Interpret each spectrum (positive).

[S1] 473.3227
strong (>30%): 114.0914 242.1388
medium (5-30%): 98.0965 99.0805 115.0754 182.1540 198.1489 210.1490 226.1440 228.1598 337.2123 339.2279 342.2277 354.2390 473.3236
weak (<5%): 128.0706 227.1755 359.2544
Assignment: Ion formula probably C24H45N2O7+. Estimated probability 0.56. Eluted at 6.1 min.
Peak formulas, by exact mass: 473.3236: C24H45N2O7+ precursor; 359.2544: C18H35N2O5+; 342.2277: C18H32NO5+; 339.2279: C18H31N2O4+; 242.1388: C12H20NO4+; 228.1598: C12H22NO3+; 227.1755: C12H23N2O2+; 226.1440: C12H20NO3+; 210.1490: C12H20NO2+; 198.1489: C11H20NO2+; 182.1540: C11H20NO+; 115.0754: C6H11O2+; 114.0914: C6H12NO+; 99.0805: C6H11O+; 98.0965: C6H12N+

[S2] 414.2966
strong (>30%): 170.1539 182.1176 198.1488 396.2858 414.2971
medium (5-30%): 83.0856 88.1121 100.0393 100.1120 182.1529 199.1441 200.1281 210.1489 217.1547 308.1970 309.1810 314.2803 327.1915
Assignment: C21H40N3O5+; most likely C21H39N3O5 as [M+H]+. No structure assigned. Likely class: Fatty Acyls. Estimated probability 0.99. Eluted at 6.1 min.
Peak formulas, by exact mass: 414.2971: C21H40N3O5+ precursor; 396.2858: C21H38N3O4+ (loss of H2O); 327.1915: C16H27N2O5+ (loss of C5H13N); 314.2803: C17H36N3O2+; 217.1547: C10H21N2O3+; 210.1489: C12H20NO2+; 200.1281: C10H18NO3+; 199.1441: C10H19N2O2+; 198.1488: C11H20NO2+; 182.1176: C10H16NO2+; 170.1539: C10H20NO+; 100.1120: C6H14N+; 100.0393: C4H6NO2+; 88.1121: C5H14N+; 83.0856: C6H11+

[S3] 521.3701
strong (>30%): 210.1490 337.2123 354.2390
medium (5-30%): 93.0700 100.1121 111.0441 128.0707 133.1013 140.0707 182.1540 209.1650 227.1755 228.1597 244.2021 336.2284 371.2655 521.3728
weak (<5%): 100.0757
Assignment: Composition C28H49N4O5+; not identified further. Estimated probability 0.99. Eluted at 6.1 min.
Peak formulas, by exact mass: 521.3728: C28H49N4O5+ precursor; 371.2655: C18H35N4O4+; 354.2390: C18H32N3O4+; 337.2123: C18H29N2O4+; 336.2284: C18H30N3O3+; 244.2021: C12H26N3O2+; 228.1597: C12H22NO3+; 227.1755: C12H23N2O2+; 210.1490: C12H20NO2+; 209.1650: C12H21N2O+; 182.1540: C11H20NO+; 140.0707: C7H10NO2+; 133.1013: C10H13+; 111.0441: C6H7O2+; 100.1121: C6H14N+; 100.0757: C5H10NO+; 93.0700: C7H9+

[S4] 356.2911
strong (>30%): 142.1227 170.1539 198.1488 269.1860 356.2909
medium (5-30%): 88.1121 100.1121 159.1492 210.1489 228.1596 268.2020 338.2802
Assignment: C19H38N3O3+; most likely C19H37N3O3 as [M+H]+. No structure assigned. Estimated probability 0.98. Eluted at 6.1 min.
Peak formulas, by exact mass: 356.2909: C19H38N3O3+ precursor; 338.2802: C19H36N3O2+ (loss of H2O); 269.1860: C14H25N2O3+ (loss of C5H13N); 268.2020: C14H26N3O2+ (loss of C5H12O); 228.1596: C12H22NO3+; 210.1489: C12H20NO2+; 198.1488: C11H20NO2+; 170.1539: C10H20NO+; 159.1492: C8H19N2O+; 142.1227: C8H16NO+; 100.1121: C6H14N+; 88.1121: C5H14N+

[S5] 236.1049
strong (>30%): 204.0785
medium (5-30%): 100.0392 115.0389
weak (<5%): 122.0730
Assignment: Composition C11H19KNO2+; not identified further. This ion alone may not settle the call. Estimated probability 0.96. Eluted at 6.1 min.
Peak formulas, by exact mass: 204.0785: C10H15KNO+ (loss of CH4O); 100.0392: C4H6NO2+

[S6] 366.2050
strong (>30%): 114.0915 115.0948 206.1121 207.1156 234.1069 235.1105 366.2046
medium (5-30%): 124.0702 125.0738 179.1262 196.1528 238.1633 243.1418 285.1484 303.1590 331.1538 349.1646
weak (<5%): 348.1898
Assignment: Not annotated. Eluted at 6.2 min.

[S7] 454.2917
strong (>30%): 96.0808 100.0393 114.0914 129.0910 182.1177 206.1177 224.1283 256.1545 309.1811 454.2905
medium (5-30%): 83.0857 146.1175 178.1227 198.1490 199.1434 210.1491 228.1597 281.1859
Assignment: Ion formula probably C23H40N3O6+. Estimated probability 0.54. Eluted at 6.2 min.
Peak formulas, by exact mass: 454.2905: C23H40N3O6+ precursor; 309.1811: C16H25N2O4+; 281.1859: C15H25N2O3+; 256.1545: C13H22NO4+; 228.1597: C12H22NO3+; 224.1283: C12H18NO3+; 210.1491: C12H20NO2+; 206.1177: C12H16NO2+; 199.1434: C10H19N2O2+; 198.1490: C11H20NO2+; 182.1177: C10H16NO2+; 178.1227: C11H16NO+; 146.1175: C7H16NO2+; 129.0910: C7H13O2+; 114.0914: C6H12NO+; 100.0393: C4H6NO2+; 96.0808: C6H10N+; 83.0857: C6H11+

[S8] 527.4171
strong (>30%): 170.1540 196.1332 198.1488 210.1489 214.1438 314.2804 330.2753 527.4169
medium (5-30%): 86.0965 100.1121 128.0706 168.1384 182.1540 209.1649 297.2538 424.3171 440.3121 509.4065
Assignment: C28H55N4O5+; most likely C28H54N4O5 as [M+H]+. No structure assigned. Estimated probability 0.98. Eluted at 6.3 min.
Peak formulas, by exact mass: 527.4169: C28H55N4O5+ precursor; 509.4065: C28H53N4O4+ (loss of H2O); 440.3121: C23H42N3O5+ (loss of C5H13N); 424.3171: C23H42N3O4+; 330.2753: C17H36N3O3+; 314.2804: C17H36N3O2+; 297.2538: C17H33N2O2+; 214.1438: C11H20NO3+; 210.1489: C12H20NO2+; 209.1649: C12H21N2O+; 198.1488: C11H20NO2+; 196.1332: C11H18NO2+; 182.1540: C11H20NO+; 170.1540: C10H20NO+; 168.1384: C10H18NO+; 100.1121: C6H14N+; 86.0965: C5H12N+

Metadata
Source given for the study: environmental samples
Mass spectrometer: Q Exactive
Study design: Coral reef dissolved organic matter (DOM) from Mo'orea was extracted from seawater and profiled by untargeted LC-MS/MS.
Material: seawater DOM (PPL extract)
Method: Q Exactive LC-MS/MS, PPL extract
Setting: coral reef, Mo'orea
Title: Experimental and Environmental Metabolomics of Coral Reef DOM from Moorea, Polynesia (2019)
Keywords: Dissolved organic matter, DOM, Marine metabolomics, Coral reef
